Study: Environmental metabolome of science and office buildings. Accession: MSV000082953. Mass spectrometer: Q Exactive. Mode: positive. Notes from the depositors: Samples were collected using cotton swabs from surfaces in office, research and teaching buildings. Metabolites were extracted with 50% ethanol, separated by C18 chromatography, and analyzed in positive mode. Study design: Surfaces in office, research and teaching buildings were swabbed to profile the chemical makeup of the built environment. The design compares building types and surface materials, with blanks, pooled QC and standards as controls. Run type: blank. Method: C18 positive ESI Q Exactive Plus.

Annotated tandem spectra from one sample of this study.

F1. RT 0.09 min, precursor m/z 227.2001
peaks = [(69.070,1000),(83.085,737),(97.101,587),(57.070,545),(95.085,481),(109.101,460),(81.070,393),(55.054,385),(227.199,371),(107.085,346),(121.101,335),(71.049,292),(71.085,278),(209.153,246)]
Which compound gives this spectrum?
The ion is C14H27O2+. Likely class: Fatty Acyls. Estimated probability 1.00.
Peak assignments: m/z 55.054 C4H7+ | m/z 57.070 C4H9+ | m/z 69.070 C5H9+ | m/z 71.049 C4H7O+ | m/z 71.085 C5H11+ | m/z 81.070 C6H9+ | m/z 83.085 C6H11+ | m/z 95.085 C7H11+ | m/z 97.101 C7H13+ | m/z 107.085 C8H11+ | m/z 109.101 C8H13+ | m/z 121.101 C9H13+ | m/z 227.199 C14H27O2+ precursor

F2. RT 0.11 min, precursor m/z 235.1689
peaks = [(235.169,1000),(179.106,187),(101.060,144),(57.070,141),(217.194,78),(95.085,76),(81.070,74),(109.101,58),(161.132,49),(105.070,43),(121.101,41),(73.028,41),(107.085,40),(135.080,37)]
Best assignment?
Ion C15H23O2+, likely [M+H]+ of C15H22O2; structure open. Estimated probability 0.85.
Peak assignments: m/z 57.070 C4H9+ | m/z 73.028 C3H5O2+ | m/z 81.070 C6H9+ | m/z 95.085 C7H11+ | m/z 101.060 C5H9O2+ | m/z 105.070 C8H9+ | m/z 107.085 C8H11+ | m/z 109.101 C8H13+ | m/z 121.101 C9H13+ | m/z 135.080 C9H11O+ | m/z 161.132 C12H17+ (C3H6O2 lost) | m/z 179.106 C11H15O2+ (C4H8 lost) | m/z 235.169 C15H23O2+ precursor
Chance of each structure for C15H22O2 [M+H]+: 3,5-Ditert-butyl-4-hydroxybenzaldehyde, CC(C)(C)c1cc(C=O)cc(C(C)(C)C)c1O: 0.16 | 3,5-Di-tert-butylsalicylaldehyde, CC(C)(C)c1cc(C=O)c(O)c(C(C)(C)C)c1: 0.05 | other: 0.79

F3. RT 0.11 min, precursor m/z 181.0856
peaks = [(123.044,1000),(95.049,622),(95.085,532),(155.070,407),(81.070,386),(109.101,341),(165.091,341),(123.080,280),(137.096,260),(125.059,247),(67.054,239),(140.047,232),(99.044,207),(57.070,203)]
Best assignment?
The ion is C10H13O3+. Estimated probability 1.00.
Peak assignments: m/z 57.070 C4H9+ | m/z 67.054 C5H7+ | m/z 81.070 C6H9+ | m/z 95.049 C6H7O+ (C4H6O2 lost) | m/z 95.085 C7H11+ (C3H2O3 lost) | m/z 99.044 C5H7O2+ (C5H6O lost) | m/z 109.101 C8H13+ (C2O3 lost) | m/z 123.044 C7H7O2+ (C3H6O lost) | m/z 123.080 C8H11O+ (C2H2O2 lost) | m/z 125.059 C7H9O2+ (C3H4O lost) | m/z 137.096 C9H13O+ (CO2 lost) | m/z 140.047 C7H8O3+• | m/z 155.070 C8H11O3+ (C2H2 lost)

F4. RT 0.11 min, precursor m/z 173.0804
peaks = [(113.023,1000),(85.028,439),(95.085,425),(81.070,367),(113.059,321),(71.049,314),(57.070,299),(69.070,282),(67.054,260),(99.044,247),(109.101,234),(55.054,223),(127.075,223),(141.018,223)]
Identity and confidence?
The ion is C8H13O4+. Estimated probability 0.99.
Peak assignments: m/z 55.054 C4H7+ | m/z 57.070 C4H9+ | m/z 67.054 C5H7+ | m/z 69.070 C5H9+ | m/z 71.049 C4H7O+ | m/z 81.070 C6H9+ (C2H4O4 lost) | m/z 85.028 C4H5O2+ (C4H8O2 lost) | m/z 95.085 C7H11+ (CH2O4 lost) | m/z 99.044 C5H7O2+ (C3H6O2 lost) | m/z 113.023 C5H5O3+ (C3H8O lost) | m/z 113.059 C6H9O2+ (C2H4O2 lost) | m/z 127.075 C7H11O2+ (CH2O2 lost)

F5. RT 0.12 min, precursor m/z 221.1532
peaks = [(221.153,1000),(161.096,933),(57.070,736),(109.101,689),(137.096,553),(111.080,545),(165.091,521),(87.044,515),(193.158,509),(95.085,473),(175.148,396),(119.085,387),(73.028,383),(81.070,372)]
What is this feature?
The ion is C14H21O2+. Estimated probability 1.00.
Peak assignments: m/z 57.070 C4H9+ | m/z 73.028 C3H5O2+ | m/z 81.070 C6H9+ | m/z 87.044 C4H7O2+ | m/z 95.085 C7H11+ | m/z 109.101 C8H13+ | m/z 111.080 C7H11O+ | m/z 119.085 C9H11+ | m/z 137.096 C9H13O+ (C5H8O lost) | m/z 161.096 C11H13O+ (C3H8O lost) | m/z 165.091 C10H13O2+ (C4H8 lost) | m/z 175.148 C13H19+ (CH2O2 lost) | m/z 193.158 C13H21O+ (CO lost) | m/z 221.153 C14H21O2+ precursor

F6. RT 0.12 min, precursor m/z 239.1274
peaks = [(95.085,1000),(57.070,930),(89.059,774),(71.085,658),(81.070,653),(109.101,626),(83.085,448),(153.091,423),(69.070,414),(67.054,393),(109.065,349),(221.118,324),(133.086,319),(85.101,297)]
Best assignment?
Ion C13H19O4+, likely [M+H]+ of C13H18O4; structure open. Estimated probability 0.91.
Peak assignments: m/z 57.070 C4H9+ | m/z 67.054 C5H7+ | m/z 69.070 C5H9+ | m/z 71.085 C5H11+ | m/z 81.070 C6H9+ | m/z 83.085 C6H11+ | m/z 85.101 C6H13+ | m/z 89.059 C4H9O2+ | m/z 95.085 C7H11+ | m/z 109.065 C7H9O+ | m/z 109.101 C8H13+ | m/z 133.086 C6H13O3+ | m/z 153.091 C9H13O2+ (C4H6O2 lost) | m/z 221.118 C13H17O3+ (H2O lost)

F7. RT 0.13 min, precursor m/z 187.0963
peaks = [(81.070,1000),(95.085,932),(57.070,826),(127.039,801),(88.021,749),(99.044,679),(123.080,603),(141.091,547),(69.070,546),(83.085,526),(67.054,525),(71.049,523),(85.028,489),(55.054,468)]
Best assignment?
The ion is C9H15O4+. Estimated probability 1.00.
Peak assignments: m/z 55.054 C4H7+ | m/z 57.070 C4H9+ | m/z 67.054 C5H7+ | m/z 69.070 C5H9+ | m/z 71.049 C4H7O+ | m/z 81.070 C6H9+ | m/z 83.085 C6H11+ | m/z 85.028 C4H5O2+ | m/z 95.085 C7H11+ (C2H4O4 lost) | m/z 99.044 C5H7O2+ (C4H8O2 lost) | m/z 123.080 C8H11O+ (CH2O2 + H2O lost) | m/z 127.039 C6H7O3+ (C3H8O lost) | m/z 141.091 C8H13O2+ (CH2O2 lost)

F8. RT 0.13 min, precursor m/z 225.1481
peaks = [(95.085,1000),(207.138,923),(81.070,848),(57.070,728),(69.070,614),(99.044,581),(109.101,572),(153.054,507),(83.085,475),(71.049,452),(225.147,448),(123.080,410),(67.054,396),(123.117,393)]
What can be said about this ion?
Ion C13H21O3+, likely [M+H]+ of C13H20O3; structure open. Estimated probability 0.78.
Peak assignments: m/z 57.070 C4H9+ | m/z 67.054 C5H7+ | m/z 69.070 C5H9+ | m/z 71.049 C4H7O+ | m/z 81.070 C6H9+ | m/z 83.085 C6H11+ | m/z 95.085 C7H11+ | m/z 99.044 C5H7O2+ | m/z 109.101 C8H13+ | m/z 123.080 C8H11O+ | m/z 123.117 C9H15+ | m/z 153.054 C8H9O3+ (C5H12 lost) | m/z 207.138 C13H19O2+ (H2O lost) | m/z 225.147 C13H21O3+ precursor

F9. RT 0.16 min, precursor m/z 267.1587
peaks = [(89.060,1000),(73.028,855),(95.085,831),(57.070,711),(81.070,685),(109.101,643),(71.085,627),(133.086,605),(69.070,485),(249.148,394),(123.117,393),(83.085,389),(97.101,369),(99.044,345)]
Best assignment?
The ion is C15H23O4+. Estimated probability 0.99.
Peak assignments: m/z 57.070 C4H9+ | m/z 69.070 C5H9+ | m/z 71.085 C5H11+ | m/z 73.028 C3H5O2+ | m/z 81.070 C6H9+ | m/z 83.085 C6H11+ | m/z 95.085 C7H11+ | m/z 97.101 C7H13+ | m/z 99.044 C5H7O2+ | m/z 109.101 C8H13+ | m/z 123.117 C9H15+ | m/z 249.148 C15H21O3+ (H2O lost)

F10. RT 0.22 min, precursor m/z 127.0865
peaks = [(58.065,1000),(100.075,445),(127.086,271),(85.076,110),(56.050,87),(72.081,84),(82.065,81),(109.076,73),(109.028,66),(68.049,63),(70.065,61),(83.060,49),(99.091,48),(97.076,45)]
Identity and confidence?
Ion C6H11N2O+, likely [M+H]+ of C6H10N2O; structure open. Estimated probability 0.83.
Peak assignments: m/z 56.050 C3H6N+ (C3H5NO lost) | m/z 58.065 C3H8N+ (C3H3NO lost) | m/z 68.049 C4H6N+ (C2H5NO lost) | m/z 70.065 C4H8N+ (C2H3NO lost) | m/z 72.081 C4H10N+ (C2HNO lost) | m/z 82.065 C5H8N+ (CH3NO lost) | m/z 83.060 C4H7N2+ (C2H4O lost) | m/z 85.076 C4H9N2+ (C2H2O lost) | m/z 97.076 C5H9N2+ (CH2O lost) | m/z 99.091 C5H11N2+ (CO lost) | m/z 100.075 C5H10NO+ (HCN lost) | m/z 109.076 C6H9N2+ (H2O lost) | m/z 127.086 C6H11N2O+ precursor

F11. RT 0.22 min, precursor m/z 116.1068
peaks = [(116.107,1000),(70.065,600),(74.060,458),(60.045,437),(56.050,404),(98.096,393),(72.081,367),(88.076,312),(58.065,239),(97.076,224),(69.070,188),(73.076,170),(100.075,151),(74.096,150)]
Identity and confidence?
The ion is C6H14NO+. Estimated probability 1.00.
Peak assignments: m/z 56.050 C3H6N+ (C3H8O lost) | m/z 58.065 C3H8N+ (C3H6O lost) | m/z 60.045 C2H6NO+ (C4H8 lost) | m/z 69.070 C5H9+ (CH5NO lost) | m/z 70.065 C4H8N+ (C2H6O lost) | m/z 72.081 C4H10N+ (C2H4O lost) | m/z 74.060 C3H8NO+ (C3H6 lost) | m/z 74.096 C4H12N+ (C2H2O lost) | m/z 88.076 C4H10NO+ (C2H4 lost) | m/z 98.096 C6H12N+ (H2O lost) | m/z 100.075 C5H10NO+ (CH4 lost) | m/z 116.107 C6H14NO+ precursor

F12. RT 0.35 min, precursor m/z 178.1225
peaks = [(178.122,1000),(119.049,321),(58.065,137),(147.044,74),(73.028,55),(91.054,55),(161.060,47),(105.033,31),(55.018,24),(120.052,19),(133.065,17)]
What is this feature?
The ion is C11H16NO+. Estimated probability 1.00.
Peak assignments: m/z 55.018 C3H3O+ | m/z 58.065 C3H8N+ | m/z 91.054 C7H7+ (C4H9NO lost) | m/z 105.033 C7H5O+ (C4H11N lost) | m/z 119.049 C8H7O+ (C3H9N lost) | m/z 133.065 C9H9O+ (C2H7N lost) | m/z 178.122 C11H16NO+ precursor
Chance of each structure for C11H16NO [M]+: (2-formylphenyl)methyl-trimethylazanium, C[N+](C)(C)Cc1ccccc1C=O: 0.16 | trimethyl(phenacyl)azanium, C[N+](C)(C)CC(=O)c1ccccc1: 0.09 | (3-formylphenyl)methyl-trimethylazanium, C[N+](C)(C)Cc1cccc(C=O)c1: 0.06 | other: 0.69
